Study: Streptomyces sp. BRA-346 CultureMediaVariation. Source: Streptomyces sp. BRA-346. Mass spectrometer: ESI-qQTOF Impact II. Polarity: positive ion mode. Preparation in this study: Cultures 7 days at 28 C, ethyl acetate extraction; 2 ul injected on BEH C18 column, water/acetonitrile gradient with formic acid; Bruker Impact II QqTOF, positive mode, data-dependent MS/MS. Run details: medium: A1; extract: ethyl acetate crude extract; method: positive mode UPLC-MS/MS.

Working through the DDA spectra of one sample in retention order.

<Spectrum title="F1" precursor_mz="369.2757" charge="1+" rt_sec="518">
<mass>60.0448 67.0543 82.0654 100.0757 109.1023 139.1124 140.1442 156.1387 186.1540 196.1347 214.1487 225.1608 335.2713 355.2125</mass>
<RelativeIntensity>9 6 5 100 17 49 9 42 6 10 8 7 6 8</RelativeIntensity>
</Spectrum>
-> Ion formula C20H37N2O4+; adduct and structure open. (p = 0.97).
Peak formulas, by exact mass: 60.0448 C2H6NO+ | 67.0543 C5H7+ | 82.0654 C5H8N+ | 100.0757 C5H10NO+ | 139.1124 C9H15O+ | 140.1442 C9H18N+ | 156.1387 C9H18NO+ | 225.1608 C12H21N2O2+

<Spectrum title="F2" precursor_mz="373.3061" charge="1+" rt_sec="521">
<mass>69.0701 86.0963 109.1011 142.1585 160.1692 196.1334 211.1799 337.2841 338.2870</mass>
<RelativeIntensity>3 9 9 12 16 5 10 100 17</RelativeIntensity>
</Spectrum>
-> Ion C20H41N2O4+, likely [M+H]+ of C20H40N2O4; structure open. Class: Carboxylic acids and derivatives. (p = 0.97).
Peak formulas, by exact mass: 86.0963 C5H12N+ | 109.1011 C8H13+ | 142.1585 C9H20N+ | 160.1692 C9H22NO+ | 196.1334 C11H18NO2+ | 211.1799 C12H23N2O+ | 337.2841 C20H37N2O2+ (2 H2O lost)
Chance of each structure for C20H40N2O4 [M+H]+: CC(C)CCCCC(=O)NC(CO)C(=O)NC(CC(C)C)C(O)C(C)C (in silico): 15% | something else: 85%

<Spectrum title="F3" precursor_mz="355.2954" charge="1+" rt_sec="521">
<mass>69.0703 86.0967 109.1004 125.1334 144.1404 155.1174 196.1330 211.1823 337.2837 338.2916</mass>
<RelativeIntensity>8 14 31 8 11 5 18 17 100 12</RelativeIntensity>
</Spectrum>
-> Ion C20H39N2O3+, likely [M+H]+ of C20H38N2O3; structure open. (p = 0.88).
Peak formulas, by exact mass: 69.0703 C5H9+ | 86.0967 C5H12N+ | 109.1004 C8H13+ | 125.1334 C9H17+ | 155.1174 C8H15N2O+ | 196.1330 C11H18NO2+ | 337.2837 C20H37N2O2+ (H2O lost)

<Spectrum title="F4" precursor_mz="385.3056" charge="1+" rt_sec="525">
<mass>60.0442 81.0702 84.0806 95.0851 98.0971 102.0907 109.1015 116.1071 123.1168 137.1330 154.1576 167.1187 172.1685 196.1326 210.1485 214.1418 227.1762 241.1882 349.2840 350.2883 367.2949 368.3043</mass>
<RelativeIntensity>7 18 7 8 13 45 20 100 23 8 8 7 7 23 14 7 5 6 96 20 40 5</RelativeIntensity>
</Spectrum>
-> Ion C21H41N2O4+, likely [M+H]+ of C21H40N2O4; structure open. Class: Carboxylic acids and derivatives. (p = 0.86).
Peak formulas, by exact mass: 60.0442 C2H6NO+ | 81.0702 C6H9+ | 84.0806 C5H10N+ | 95.0851 C7H11+ | 98.0971 C6H12N+ | 102.0907 C5H12NO+ | 109.1015 C8H13+ | 116.1071 C6H14NO+ | 123.1168 C9H15+ | 137.1330 C10H17+ | 167.1187 C9H15N2O+ | 196.1326 C11H18NO2+ | 210.1485 C12H20NO2+ | 227.1762 C12H23N2O2+ | 349.2840 C21H37N2O2+ (2 H2O lost) | 367.2949 C21H39N2O3+ (H2O lost)

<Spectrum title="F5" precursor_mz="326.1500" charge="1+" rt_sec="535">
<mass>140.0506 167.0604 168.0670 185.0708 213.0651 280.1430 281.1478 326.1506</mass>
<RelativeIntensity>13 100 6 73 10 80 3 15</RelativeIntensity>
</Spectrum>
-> Ion C18H20N3O3+, likely [M+H]+ of C18H19N3O3; structure open. (p = 1.00).
Peak formulas, by exact mass: 167.0604 C11H7N2+ | 185.0708 C11H9N2O+ | 213.0651 C12H9N2O2+ | 326.1506 C18H20N3O3+ precursor
Chance of each structure for C18H19N3O3 [M+H]+: CCC(C)C(NC(=O)c1cc2c(cn1)[nH]c1ccccc12)C(=O)O: 12% | CCC(C)C(NC(=O)c1nccc2c1[nH]c1ccccc12)C(=O)O (in silico): 9% | CC(C)CC(NC(=O)c1cc2c(cn1)[nH]c1ccccc12)C(=O)O: 5% | something else: 74%

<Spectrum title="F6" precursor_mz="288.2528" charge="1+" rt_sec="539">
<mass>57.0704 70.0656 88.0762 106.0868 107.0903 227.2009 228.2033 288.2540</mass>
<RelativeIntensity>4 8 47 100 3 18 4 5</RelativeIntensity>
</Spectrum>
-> Lauryl diethanolamide, CCCCCCCCCCCC(=O)N(CCO)CCO or a close isomer (C16H33NO3, [M+H]+). Class: Fatty Acyls. (p = 0.99).
Peak formulas, by exact mass: 57.0704 C4H9+ | 70.0656 C4H8N+ | 88.0762 C4H10NO+ | 106.0868 C4H12NO2+ | 227.2009 C14H27O2+ (C2H7NO lost) | 288.2540 C16H34NO3+ precursor
Chance of each structure for C16H33NO3 [M+H]+: Lauryl diethanolamide, CCCCCCCCCCCC(=O)N(CCO)CCO: 16% | something else: 84%

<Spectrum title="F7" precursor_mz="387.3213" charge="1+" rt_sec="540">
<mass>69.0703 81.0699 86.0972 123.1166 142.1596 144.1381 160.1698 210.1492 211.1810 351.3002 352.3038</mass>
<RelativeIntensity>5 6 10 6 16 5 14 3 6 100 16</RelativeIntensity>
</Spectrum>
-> Ion C21H43N2O4+, likely [M+H]+ of C21H42N2O4; structure open. Class: Carboxylic acids and derivatives. (p = 0.91).
Peak formulas, by exact mass: 69.0703 C5H9+ | 81.0699 C6H9+ | 86.0972 C5H12N+ | 123.1166 C9H15+ | 142.1596 C9H20N+ | 144.1381 C8H18NO+ | 160.1698 C9H22NO+ | 211.1810 C12H23N2O+ | 351.3002 C21H39N2O2+ (2 H2O lost)

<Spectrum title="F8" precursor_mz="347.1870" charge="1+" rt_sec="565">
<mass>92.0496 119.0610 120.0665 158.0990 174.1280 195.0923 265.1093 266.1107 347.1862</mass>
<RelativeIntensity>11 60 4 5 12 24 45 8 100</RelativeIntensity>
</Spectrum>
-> Ion C21H23N4O+, likely [M+H]+ of C21H22N4O; structure open. (p = 0.90).
Peak formulas, by exact mass: 92.0496 C6H6N+ | 119.0610 C7H7N2+ | 174.1280 C12H16N+ | 195.0923 C13H11N2+ | 265.1093 C15H13N4O+ (C6H10 lost) | 347.1862 C21H23N4O+ precursor
